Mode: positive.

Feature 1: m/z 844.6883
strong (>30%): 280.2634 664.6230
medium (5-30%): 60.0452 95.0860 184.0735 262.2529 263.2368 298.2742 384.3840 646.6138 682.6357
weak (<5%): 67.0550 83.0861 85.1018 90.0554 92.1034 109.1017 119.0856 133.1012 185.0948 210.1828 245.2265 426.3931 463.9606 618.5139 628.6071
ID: Likely formula C48H93NO10 ([M+H]+, ion C48H94NO10+). Class: Sphingolipids. Estimated probability 0.97. RT 7.4 min.
Peak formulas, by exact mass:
m/z 60.0452 C2H6NO+
m/z 95.0860 C7H11+
m/z 133.1012 C10H13+
m/z 262.2529 C18H32N+
m/z 263.2368 C18H31O+
m/z 280.2634 C18H34NO+
m/z 298.2742 C18H36NO2+
m/z 384.3840 C24H50NO2+
m/z 646.6138 C42H80NO3+
m/z 664.6230 C42H82NO4+
m/z 682.6357 C42H84NO5+

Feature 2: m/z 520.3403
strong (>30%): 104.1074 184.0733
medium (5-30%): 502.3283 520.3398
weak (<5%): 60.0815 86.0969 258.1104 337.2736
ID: [M+H]+ of LPC 18:2, C26H50NO7P (rule-based lipid annotation). The chain is known only by its carbons and double bonds. RT 7.3 min.
Peak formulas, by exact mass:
m/z 86.0969 C5H12N+
m/z 104.1074 C5H14NO+
m/z 184.0733 C5H15NO4P+
m/z 502.3283 C26H49NO6P+ loss of H2O
m/z 520.3398 precursor

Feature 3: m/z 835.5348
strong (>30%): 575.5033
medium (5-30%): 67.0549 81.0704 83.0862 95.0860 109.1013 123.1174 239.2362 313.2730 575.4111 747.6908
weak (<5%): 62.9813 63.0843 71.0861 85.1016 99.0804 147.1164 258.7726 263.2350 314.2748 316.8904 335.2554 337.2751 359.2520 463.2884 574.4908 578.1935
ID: Likely formula C43H79O13P ([M+H]+, ion C43H80O13P+). Class: Glycerophospholipids. Estimated probability 0.94. RT 7.3 min.
Peak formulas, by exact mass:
m/z 67.0549 C5H7+
m/z 71.0861 C5H11+
m/z 81.0704 C6H9+
m/z 83.0862 C6H11+
m/z 95.0860 C7H11+
m/z 109.1013 C8H13+
m/z 123.1174 C9H15+
m/z 239.2362 C16H31O+
m/z 313.2730 C19H37O3+
m/z 575.5033 C37H67O4+

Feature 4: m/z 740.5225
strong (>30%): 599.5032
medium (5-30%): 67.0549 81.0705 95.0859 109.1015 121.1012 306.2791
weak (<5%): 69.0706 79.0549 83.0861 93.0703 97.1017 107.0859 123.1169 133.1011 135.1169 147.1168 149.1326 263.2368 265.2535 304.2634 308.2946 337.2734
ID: Level 3: PE 36:4 | C41H74NO8P | [M+H]+. Only the total of carbons and double bonds is known. RT 7.3 min.
Peak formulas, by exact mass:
m/z 67.0549 C5H7+
m/z 81.0705 C6H9+
m/z 93.0703 C7H9+
m/z 95.0859 C7H11+
m/z 109.1015 C8H13+
m/z 121.1012 C9H13+
m/z 123.1169 C9H15+
m/z 135.1169 C10H15+
m/z 263.2368 C18H31O+
m/z 306.2791 C20H36NO+
m/z 599.5032 C39H67O4+

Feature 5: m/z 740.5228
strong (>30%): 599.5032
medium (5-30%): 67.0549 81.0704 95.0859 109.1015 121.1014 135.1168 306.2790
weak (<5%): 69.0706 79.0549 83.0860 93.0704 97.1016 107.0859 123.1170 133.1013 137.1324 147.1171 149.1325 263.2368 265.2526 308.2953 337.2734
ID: Fragments are those of a phosphatidylethanolamine. Mass fits PE 36:4, C41H74NO8P, as [M+H]+. RT 7.4 min.
Peak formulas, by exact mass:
m/z 67.0549 C5H7+
m/z 81.0704 C6H9+
m/z 83.0860 C6H11+
m/z 93.0704 C7H9+
m/z 95.0859 C7H11+
m/z 109.1015 C8H13+
m/z 121.1014 C9H13+
m/z 123.1170 C9H15+
m/z 135.1168 C10H15+
m/z 263.2368 C18H31O+
m/z 306.2790 C20H36NO+
m/z 337.2734 C21H37O3+
m/z 599.5032 C39H67O4+

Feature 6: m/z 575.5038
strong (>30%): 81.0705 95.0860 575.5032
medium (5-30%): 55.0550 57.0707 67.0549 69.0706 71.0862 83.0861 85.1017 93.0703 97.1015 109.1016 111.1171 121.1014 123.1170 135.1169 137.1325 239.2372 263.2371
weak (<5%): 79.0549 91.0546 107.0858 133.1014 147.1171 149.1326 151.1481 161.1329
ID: Composition C37H67O4+; not identified further. Class: Glycerolipids. Estimated probability 1.00. RT 7.4 min.
Peak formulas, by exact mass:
m/z 55.0550 C4H7+
m/z 57.0707 C4H9+
m/z 67.0549 C5H7+
m/z 69.0706 C5H9+
m/z 71.0862 C5H11+
m/z 79.0549 C6H7+
m/z 81.0705 C6H9+
m/z 83.0861 C6H11+
m/z 85.1017 C6H13+
m/z 91.0546 C7H7+
m/z 93.0703 C7H9+
m/z 95.0860 C7H11+
m/z 97.1015 C7H13+
m/z 107.0858 C8H11+
m/z 109.1016 C8H13+
m/z 111.1171 C8H15+
m/z 121.1014 C9H13+
m/z 123.1170 C9H15+
m/z 133.1014 C10H13+
m/z 135.1169 C10H15+
m/z 137.1325 C10H17+
m/z 147.1171 C11H15+
m/z 149.1326 C11H17+
m/z 151.1481 C11H19+
m/z 161.1329 C12H17+
m/z 239.2372 C16H31O+
m/z 263.2371 C18H31O+
m/z 575.5032 precursor

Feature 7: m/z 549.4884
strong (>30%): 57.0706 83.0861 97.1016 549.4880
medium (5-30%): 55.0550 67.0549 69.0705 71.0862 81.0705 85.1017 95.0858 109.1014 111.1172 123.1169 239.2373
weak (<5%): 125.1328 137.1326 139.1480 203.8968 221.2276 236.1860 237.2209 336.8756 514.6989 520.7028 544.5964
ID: Composition C35H65O4+; not identified further. Estimated probability 0.97. RT 7.4 min.
Peak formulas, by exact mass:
m/z 55.0550 C4H7+
m/z 57.0706 C4H9+
m/z 67.0549 C5H7+
m/z 69.0705 C5H9+
m/z 71.0862 C5H11+
m/z 81.0705 C6H9+
m/z 83.0861 C6H11+
m/z 85.1017 C6H13+
m/z 95.0858 C7H11+
m/z 97.1016 C7H13+
m/z 109.1014 C8H13+
m/z 111.1172 C8H15+
m/z 123.1169 C9H15+
m/z 125.1328 C9H17+
m/z 137.1326 C10H17+
m/z 139.1480 C10H19+
m/z 221.2276 C16H29+
m/z 237.2209 C16H29O+
m/z 239.2373 C16H31O+
m/z 549.4880 precursor

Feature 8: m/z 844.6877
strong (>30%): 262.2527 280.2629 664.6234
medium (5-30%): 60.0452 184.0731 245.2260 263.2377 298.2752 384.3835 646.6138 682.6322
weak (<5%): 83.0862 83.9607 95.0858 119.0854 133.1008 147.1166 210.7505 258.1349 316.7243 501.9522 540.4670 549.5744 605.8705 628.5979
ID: Likely formula C48H93NO10 ([M+H]+, ion C48H94NO10+). Class: Sphingolipids. Estimated probability 0.97. RT 7.3 min.
Peak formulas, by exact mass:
m/z 60.0452 C2H6NO+
m/z 245.2260 C18H29+
m/z 262.2527 C18H32N+
m/z 263.2377 C18H31O+
m/z 280.2629 C18H34NO+
m/z 298.2752 C18H36NO2+
m/z 384.3835 C24H50NO2+
m/z 646.6138 C42H80NO3+
m/z 664.6234 C42H82NO4+
m/z 682.6322 C42H84NO5+

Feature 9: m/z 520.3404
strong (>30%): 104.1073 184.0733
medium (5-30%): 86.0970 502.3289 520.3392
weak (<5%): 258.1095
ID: lysophosphatidylcholine; LPC 18:2; C26H50NO7P; [M+H]+. RT 7.3 min.
Peak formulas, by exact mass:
m/z 86.0970 C5H12N+
m/z 104.1073 C5H14NO+
m/z 184.0733 C5H15NO4P+
m/z 502.3289 C26H49NO6P+ loss of H2O
m/z 520.3392 precursor

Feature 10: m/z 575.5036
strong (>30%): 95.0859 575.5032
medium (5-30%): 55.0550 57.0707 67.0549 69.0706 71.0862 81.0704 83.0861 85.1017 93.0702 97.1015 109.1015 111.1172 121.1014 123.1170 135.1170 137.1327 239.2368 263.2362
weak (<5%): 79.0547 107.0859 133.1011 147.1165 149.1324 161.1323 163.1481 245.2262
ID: Composition C37H67O4+; not identified further. Class: Glycerolipids. Estimated probability 1.00. RT 7.3 min.
Peak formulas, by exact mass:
m/z 55.0550 C4H7+
m/z 57.0707 C4H9+
m/z 67.0549 C5H7+
m/z 69.0706 C5H9+
m/z 71.0862 C5H11+
m/z 79.0547 C6H7+
m/z 81.0704 C6H9+
m/z 83.0861 C6H11+
m/z 85.1017 C6H13+
m/z 93.0702 C7H9+
m/z 95.0859 C7H11+
m/z 97.1015 C7H13+
m/z 107.0859 C8H11+
m/z 109.1015 C8H13+
m/z 111.1172 C8H15+
m/z 121.1014 C9H13+
m/z 123.1170 C9H15+
m/z 133.1011 C10H13+
m/z 135.1170 C10H15+
m/z 137.1327 C10H17+
m/z 147.1165 C11H15+
m/z 149.1324 C11H17+
m/z 161.1323 C12H17+
m/z 163.1481 C12H19+
m/z 239.2368 C16H31O+
m/z 245.2262 C18H29+
m/z 263.2362 C18H31O+
m/z 575.5032 precursor

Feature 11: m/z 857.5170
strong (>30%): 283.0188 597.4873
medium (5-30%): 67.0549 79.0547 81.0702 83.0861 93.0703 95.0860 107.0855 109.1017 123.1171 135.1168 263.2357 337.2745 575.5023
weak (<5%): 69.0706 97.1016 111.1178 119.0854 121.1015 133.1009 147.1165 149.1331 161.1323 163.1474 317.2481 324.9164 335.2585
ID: [M+Na]+ of PI 34:2, C43H79O13P. This ion alone may not settle the call. Estimated probability 0.91. RT 7.4 min.
Peak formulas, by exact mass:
m/z 67.0549 C5H7+
m/z 79.0547 C6H7+
m/z 81.0702 C6H9+
m/z 83.0861 C6H11+
m/z 93.0703 C7H9+
m/z 95.0860 C7H11+
m/z 107.0855 C8H11+
m/z 109.1017 C8H13+
m/z 119.0854 C9H11+
m/z 121.1015 C9H13+
m/z 123.1171 C9H15+
m/z 133.1009 C10H13+
m/z 135.1168 C10H15+
m/z 147.1165 C11H15+
m/z 149.1331 C11H17+
m/z 161.1323 C12H17+
m/z 263.2357 C16H32NaO+
m/z 283.0188 C6H13NaO9P+
m/z 317.2481 C21H33O2+
m/z 337.2745 C21H37O3+

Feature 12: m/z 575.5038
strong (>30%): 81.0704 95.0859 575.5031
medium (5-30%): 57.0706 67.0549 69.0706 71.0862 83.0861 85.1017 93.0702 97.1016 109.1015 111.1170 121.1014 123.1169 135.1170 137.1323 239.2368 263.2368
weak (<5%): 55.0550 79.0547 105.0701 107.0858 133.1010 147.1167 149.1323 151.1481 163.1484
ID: Composition C37H67O4+; not identified further. Class: Glycerolipids. Estimated probability 1.00. RT 7.3 min.
Peak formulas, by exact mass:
m/z 55.0550 C4H7+
m/z 57.0706 C4H9+
m/z 67.0549 C5H7+
m/z 69.0706 C5H9+
m/z 71.0862 C5H11+
m/z 79.0547 C6H7+
m/z 81.0704 C6H9+
m/z 83.0861 C6H11+
m/z 85.1017 C6H13+
m/z 93.0702 C7H9+
m/z 95.0859 C7H11+
m/z 97.1016 C7H13+
m/z 105.0701 C8H9+
m/z 107.0858 C8H11+
m/z 109.1015 C8H13+
m/z 111.1170 C8H15+
m/z 121.1014 C9H13+
m/z 123.1169 C9H15+
m/z 133.1010 C10H13+
m/z 135.1170 C10H15+
m/z 137.1323 C10H17+
m/z 147.1167 C11H15+
m/z 149.1323 C11H17+
m/z 151.1481 C11H19+
m/z 163.1484 C12H19+
m/z 239.2368 C16H31O+
m/z 263.2368 C18H31O+
m/z 575.5031 precursor

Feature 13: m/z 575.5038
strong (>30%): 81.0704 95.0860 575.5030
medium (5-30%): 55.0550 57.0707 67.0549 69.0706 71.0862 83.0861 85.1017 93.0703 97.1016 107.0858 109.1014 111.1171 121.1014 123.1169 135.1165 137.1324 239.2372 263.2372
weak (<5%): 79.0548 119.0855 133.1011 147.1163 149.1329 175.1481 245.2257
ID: Composition C37H67O4+; not identified further. Class: Glycerolipids. Estimated probability 1.00. RT 7.3 min.
Peak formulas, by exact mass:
m/z 55.0550 C4H7+
m/z 57.0707 C4H9+
m/z 67.0549 C5H7+
m/z 69.0706 C5H9+
m/z 71.0862 C5H11+
m/z 79.0548 C6H7+
m/z 81.0704 C6H9+
m/z 83.0861 C6H11+
m/z 85.1017 C6H13+
m/z 93.0703 C7H9+
m/z 95.0860 C7H11+
m/z 97.1016 C7H13+
m/z 107.0858 C8H11+
m/z 109.1014 C8H13+
m/z 111.1171 C8H15+
m/z 119.0855 C9H11+
m/z 121.1014 C9H13+
m/z 123.1169 C9H15+
m/z 133.1011 C10H13+
m/z 135.1165 C10H15+
m/z 137.1324 C10H17+
m/z 147.1163 C11H15+
m/z 149.1329 C11H17+
m/z 175.1481 C13H19+
m/z 239.2372 C16H31O+
m/z 245.2257 C18H29+
m/z 263.2372 C18H31O+
m/z 575.5030 precursor

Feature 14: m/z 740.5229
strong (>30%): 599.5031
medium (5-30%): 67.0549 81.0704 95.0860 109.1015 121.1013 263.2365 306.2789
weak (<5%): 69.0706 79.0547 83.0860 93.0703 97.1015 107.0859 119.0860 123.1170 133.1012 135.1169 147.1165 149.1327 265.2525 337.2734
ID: phosphatidylethanolamine; PE 36:4; C41H74NO8P; [M+H]+. Sum composition; the individual chains are not resolved. RT 7.3 min.
Peak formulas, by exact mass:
m/z 67.0549 C5H7+
m/z 81.0704 C6H9+
m/z 83.0860 C6H11+
m/z 93.0703 C7H9+
m/z 95.0860 C7H11+
m/z 109.1015 C8H13+
m/z 121.1013 C9H13+
m/z 123.1170 C9H15+
m/z 135.1169 C10H15+
m/z 263.2365 C18H31O+
m/z 306.2789 C20H36NO+
m/z 337.2734 C21H37O3+
m/z 599.5031 C39H67O4+

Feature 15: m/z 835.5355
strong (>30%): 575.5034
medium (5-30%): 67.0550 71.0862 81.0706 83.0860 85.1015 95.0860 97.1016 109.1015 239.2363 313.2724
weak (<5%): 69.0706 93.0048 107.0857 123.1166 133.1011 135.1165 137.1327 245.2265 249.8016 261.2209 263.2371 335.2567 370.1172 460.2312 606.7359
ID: Likely formula C43H79O13P ([M+H]+, ion C43H80O13P+). Class: Glycerophospholipids. Estimated probability 0.96. RT 7.3 min.
Peak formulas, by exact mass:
m/z 67.0550 C5H7+
m/z 71.0862 C5H11+
m/z 81.0706 C6H9+
m/z 83.0860 C6H11+
m/z 85.1015 C6H13+
m/z 95.0860 C7H11+
m/z 97.1016 C7H13+
m/z 109.1015 C8H13+
m/z 123.1166 C9H15+
m/z 239.2363 C16H31O+
m/z 313.2724 C19H37O3+
m/z 335.2567 C21H35O3+
m/z 575.5034 C37H67O4+

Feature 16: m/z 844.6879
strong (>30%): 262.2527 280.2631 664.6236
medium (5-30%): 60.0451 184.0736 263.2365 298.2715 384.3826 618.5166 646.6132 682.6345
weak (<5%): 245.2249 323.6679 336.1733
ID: Likely formula C48H93NO10 ([M+H]+, ion C48H94NO10+). Class: Sphingolipids. Estimated probability 0.97. RT 7.3 min.
Peak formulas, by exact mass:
m/z 60.0451 C2H6NO+
m/z 184.0736 C9H12O4+•
m/z 262.2527 C18H32N+
m/z 263.2365 C18H31O+
m/z 280.2631 C18H34NO+
m/z 384.3826 C24H50NO2+
m/z 646.6132 C42H80NO3+
m/z 664.6236 C42H82NO4+
m/z 682.6345 C42H84NO5+

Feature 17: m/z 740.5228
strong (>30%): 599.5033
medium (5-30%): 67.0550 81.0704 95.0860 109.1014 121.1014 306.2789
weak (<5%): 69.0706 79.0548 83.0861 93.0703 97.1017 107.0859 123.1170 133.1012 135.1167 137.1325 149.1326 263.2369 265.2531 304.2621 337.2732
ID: Lipid: PE 36:4 (C41H74NO8P, [M+H]+). Sum composition; the individual chains are not resolved. RT 7.4 min.
Peak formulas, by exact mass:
m/z 67.0550 C5H7+
m/z 81.0704 C6H9+
m/z 83.0861 C6H11+
m/z 93.0703 C7H9+
m/z 95.0860 C7H11+
m/z 109.1014 C8H13+
m/z 121.1014 C9H13+
m/z 123.1170 C9H15+
m/z 135.1167 C10H15+
m/z 263.2369 C18H31O+
m/z 306.2789 C20H36NO+
m/z 337.2732 C21H37O3+
m/z 599.5033 C39H67O4+

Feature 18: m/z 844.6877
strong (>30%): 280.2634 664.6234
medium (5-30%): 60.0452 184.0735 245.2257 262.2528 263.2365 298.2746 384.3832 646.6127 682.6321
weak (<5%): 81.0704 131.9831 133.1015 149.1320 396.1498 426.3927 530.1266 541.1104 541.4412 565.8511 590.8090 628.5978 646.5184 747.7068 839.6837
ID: Likely formula C48H93NO10 ([M+H]+, ion C48H94NO10+). Class: Sphingolipids. Estimated probability 0.96. RT 7.3 min.
Peak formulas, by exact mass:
m/z 60.0452 C2H6NO+
m/z 81.0704 C6H9+
m/z 184.0735 C9H12O4+•
m/z 245.2257 C18H29+
m/z 262.2528 C18H32N+
m/z 263.2365 C18H31O+
m/z 280.2634 C18H34NO+
m/z 298.2746 C18H36NO2+
m/z 384.3832 C24H50NO2+
m/z 426.3927 C26H52NO3+
m/z 646.6127 C42H80NO3+
m/z 664.6234 C42H82NO4+
m/z 682.6321 C42H84NO5+

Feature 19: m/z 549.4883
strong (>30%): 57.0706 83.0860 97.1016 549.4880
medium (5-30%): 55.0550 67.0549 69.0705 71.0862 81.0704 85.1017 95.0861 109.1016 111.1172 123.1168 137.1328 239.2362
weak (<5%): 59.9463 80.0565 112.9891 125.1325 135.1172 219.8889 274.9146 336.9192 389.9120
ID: Composition C35H65O4+; not identified further. Estimated probability 0.97. RT 7.3 min.
Peak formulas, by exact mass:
m/z 55.0550 C4H7+
m/z 57.0706 C4H9+
m/z 67.0549 C5H7+
m/z 69.0705 C5H9+
m/z 71.0862 C5H11+
m/z 81.0704 C6H9+
m/z 83.0860 C6H11+
m/z 85.1017 C6H13+
m/z 95.0861 C7H11+
m/z 97.1016 C7H13+
m/z 109.1016 C8H13+
m/z 111.1172 C8H15+
m/z 123.1168 C9H15+
m/z 125.1325 C9H17+
m/z 135.1172 C10H15+
m/z 137.1328 C10H17+
m/z 239.2362 C16H31O+
m/z 549.4880 precursor

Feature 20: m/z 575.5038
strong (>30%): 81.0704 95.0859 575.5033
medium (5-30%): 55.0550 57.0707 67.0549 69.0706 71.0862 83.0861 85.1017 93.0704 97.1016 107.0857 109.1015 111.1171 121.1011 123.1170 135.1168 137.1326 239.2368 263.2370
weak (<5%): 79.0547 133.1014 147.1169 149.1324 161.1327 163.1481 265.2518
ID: Composition C37H67O4+; not identified further. Class: Glycerolipids. Estimated probability 1.00. RT 7.4 min.
Peak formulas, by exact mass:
m/z 55.0550 C4H7+
m/z 57.0707 C4H9+
m/z 67.0549 C5H7+
m/z 69.0706 C5H9+
m/z 71.0862 C5H11+
m/z 79.0547 C6H7+
m/z 81.0704 C6H9+
m/z 83.0861 C6H11+
m/z 85.1017 C6H13+
m/z 93.0704 C7H9+
m/z 95.0859 C7H11+
m/z 97.1016 C7H13+
m/z 107.0857 C8H11+
m/z 109.1015 C8H13+
m/z 111.1171 C8H15+
m/z 121.1011 C9H13+
m/z 123.1170 C9H15+
m/z 133.1014 C10H13+
m/z 135.1168 C10H15+
m/z 137.1326 C10H17+
m/z 147.1169 C11H15+
m/z 149.1324 C11H17+
m/z 161.1327 C12H17+
m/z 163.1481 C12H19+
m/z 239.2368 C16H31O+
m/z 263.2370 C18H31O+
m/z 265.2518 C18H33O+
m/z 575.5033 precursor

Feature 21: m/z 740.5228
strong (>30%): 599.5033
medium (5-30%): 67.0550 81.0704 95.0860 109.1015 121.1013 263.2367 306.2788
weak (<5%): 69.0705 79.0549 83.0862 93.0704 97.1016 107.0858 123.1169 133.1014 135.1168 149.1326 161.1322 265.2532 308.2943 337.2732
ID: [M+H]+ of PE 36:4, C41H74NO8P (rule-based lipid annotation). Only the total of carbons and double bonds is known. RT 7.3 min.
Peak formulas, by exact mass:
m/z 67.0550 C5H7+
m/z 69.0705 C5H9+
m/z 81.0704 C6H9+
m/z 83.0862 C6H11+
m/z 93.0704 C7H9+
m/z 95.0860 C7H11+
m/z 109.1015 C8H13+
m/z 121.1013 C9H13+
m/z 263.2367 C18H31O+
m/z 306.2788 C20H36NO+
m/z 599.5033 C39H67O4+

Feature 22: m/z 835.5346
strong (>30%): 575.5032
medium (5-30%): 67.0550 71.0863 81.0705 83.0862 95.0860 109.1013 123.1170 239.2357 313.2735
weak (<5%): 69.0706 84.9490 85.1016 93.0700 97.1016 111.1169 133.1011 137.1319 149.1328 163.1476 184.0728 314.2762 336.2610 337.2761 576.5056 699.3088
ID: Likely formula C43H79O13P ([M+H]+, ion C43H80O13P+). Class: Glycerophospholipids. Estimated probability 0.96. RT 7.4 min.
Peak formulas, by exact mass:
m/z 67.0550 C5H7+
m/z 69.0706 C5H9+
m/z 71.0863 C5H11+
m/z 81.0705 C6H9+
m/z 83.0862 C6H11+
m/z 95.0860 C7H11+
m/z 97.1016 C7H13+
m/z 109.1013 C8H13+
m/z 123.1170 C9H15+
m/z 137.1319 C10H17+
m/z 313.2735 C19H37O3+
m/z 575.5032 C37H67O4+

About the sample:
Organism or sample type: Glycine max
MS platform: Orbitrap Fusion
Run details: setting: botanical garden, adult live plants
Study: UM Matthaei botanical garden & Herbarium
Keywords: Plant peptides
